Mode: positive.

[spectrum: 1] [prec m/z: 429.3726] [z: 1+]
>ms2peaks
(69.0701,132) C5H9+
(81.0702,137) C6H9+
(83.0856,117) C6H11+
(85.1013,88) C6H13+
(95.0854,289) C7H11+
(107.0856,87) C8H11+
(109.1013,114) C8H13+
(144.9701,78)
(145.1008,94) C11H13+
(157.1014,106) C12H13+
(159.1167,87) C12H15+
(163.1118,106) C11H15O+
(175.1113,81) C12H15O+
(185.1315,79) C14H17+
(253.1950,79)
(393.3515,126) C29H45+ loss of 2 H2O
(411.3607,259) C29H47O+ loss of H2O
(429.3723,1000) C29H49O2+ (precursor)
Result: The ion is C29H49O2+. Likely class: Steroids and steroid derivatives. Estimated probability 1.00. Observed at 7.6 min.

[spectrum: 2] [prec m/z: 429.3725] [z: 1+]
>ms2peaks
(57.0704,89) C4H9+
(69.0703,63) C5H9+
(71.0858,95) C5H11+
(80.9480,54)
(81.0701,185) C6H9+
(85.1012,59) C6H13+
(95.0853,225) C7H11+
(107.0855,58) C8H11+
(135.1166,69) C10H15+
(137.1322,54) C10H17+
(157.1014,66) C12H13+
(159.1174,87) C12H15+
(175.1116,169) C12H15O+
(371.1627,165)
(390.7549,55)
(393.3526,62) C29H45+ loss of 2 H2O
(411.3635,75) C29H47O+ loss of H2O
(429.3733,1000) C29H49O2+ (precursor)
Result: The ion is C29H49O2+. Estimated probability 1.00. Observed at 6.6 min.

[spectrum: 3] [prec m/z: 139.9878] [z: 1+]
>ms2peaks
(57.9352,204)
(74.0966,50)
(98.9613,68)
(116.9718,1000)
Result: Unassigned. Observed at 8.5 min.

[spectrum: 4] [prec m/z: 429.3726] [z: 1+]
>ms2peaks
(57.0704,52) C4H9+
(69.0702,214) C5H9+
(71.0860,73) C5H11+
(81.0700,200) C6H9+
(83.0860,61) C6H11+
(95.0854,233) C7H11+
(109.1010,98) C8H13+
(123.1169,74) C9H15+
(135.1172,66) C10H15+
(157.1010,65) C12H13+
(159.1171,59) C12H15+
(163.0221,55)
(175.1120,102) C12H15O+
(221.2776,51)
(393.3488,58)
(411.3600,89)
(429.3720,1000) C29H49O2+ (precursor)
Result: The ion is C29H49O2+. Estimated probability 1.00. Observed at 8.1 min.

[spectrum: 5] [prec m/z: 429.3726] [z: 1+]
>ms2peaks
(50.9927,42)
(57.0704,70) C4H9+
(71.0861,98) C5H11+
(80.9481,109)
(81.0701,128) C6H9+
(95.0855,249) C7H11+
(121.1010,68) C9H13+
(149.1322,81) C11H17+
(161.9715,77)
(175.1111,96) C12H15O+
(216.1033,62)
(224.0728,70)
(287.1110,71)
(362.7257,68)
(411.3625,83) C29H47O+ loss of H2O
(429.3742,1000) C29H49O2+ (precursor)
Result: The ion is C29H49O2+. Estimated probability 0.94. Observed at 8.6 min.

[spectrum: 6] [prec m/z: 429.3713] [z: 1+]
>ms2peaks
(51.0248,55)
(69.0701,109) C5H9+
(71.0858,87) C5H11+
(81.0701,115) C6H9+
(95.0856,172) C7H11+
(99.9998,69)
(107.0856,70) C8H11+
(109.1011,113) C8H13+
(111.1165,97) C8H15+
(123.0530,72)
(123.0803,69) C8H11O+
(175.1119,93) C12H15O+
(205.2344,71)
(240.8456,78)
(411.3613,108) C29H47O+ loss of H2O
(429.3721,1000) C29H49O2+ (precursor)
Result: The ion is C29H49O2+. Likely class: Steroids and steroid derivatives. Estimated probability 0.97. Observed at 3.7 min.

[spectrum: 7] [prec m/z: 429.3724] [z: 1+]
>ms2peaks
(57.0703,57) C4H9+
(69.0703,80) C5H9+
(71.0859,89) C5H11+
(81.0699,194) C6H9+
(95.0855,223) C7H11+
(107.0857,68) C8H11+
(109.1009,84) C8H13+
(147.1165,51) C11H15+
(157.1012,107) C12H13+
(159.1167,100) C12H15+
(171.1173,53) C13H15+
(175.1121,107) C12H15O+
(197.1319,55) C15H17+
(229.1586,56) C16H21O+
(288.3328,51)
(405.2726,53)
(411.3609,227) C29H47O+ loss of H2O
(429.3730,1000) C29H49O2+ (precursor)
Result: The ion is C29H49O2+. Estimated probability 1.00. Observed at 2.1 min.

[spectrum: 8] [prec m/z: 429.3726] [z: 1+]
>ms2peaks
(57.0705,72) C4H9+
(66.9620,64)
(69.0703,111) C5H9+
(79.0542,63) C6H7+
(81.0700,153) C6H9+
(95.0857,150) C7H11+
(105.0699,58) C8H9+
(107.0854,93) C8H11+
(109.1009,117) C8H13+
(123.1172,95) C9H15+
(157.1032,61)
(175.1113,76) C12H15O+
(211.8333,73)
(411.3616,123) C29H47O+ loss of H2O
(429.3732,1000) C29H49O2+ (precursor)
Result: The ion is C29H49O2+. Likely class: Steroids and steroid derivatives. Estimated probability 0.99. Observed at 5.2 min.

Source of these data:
MS platform: Q Exactive
Run type: blank
Method: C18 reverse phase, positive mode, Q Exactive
Data set: ONR Primary - Stool
Keywords: metabolomics, GNPS, Humans, Sleep
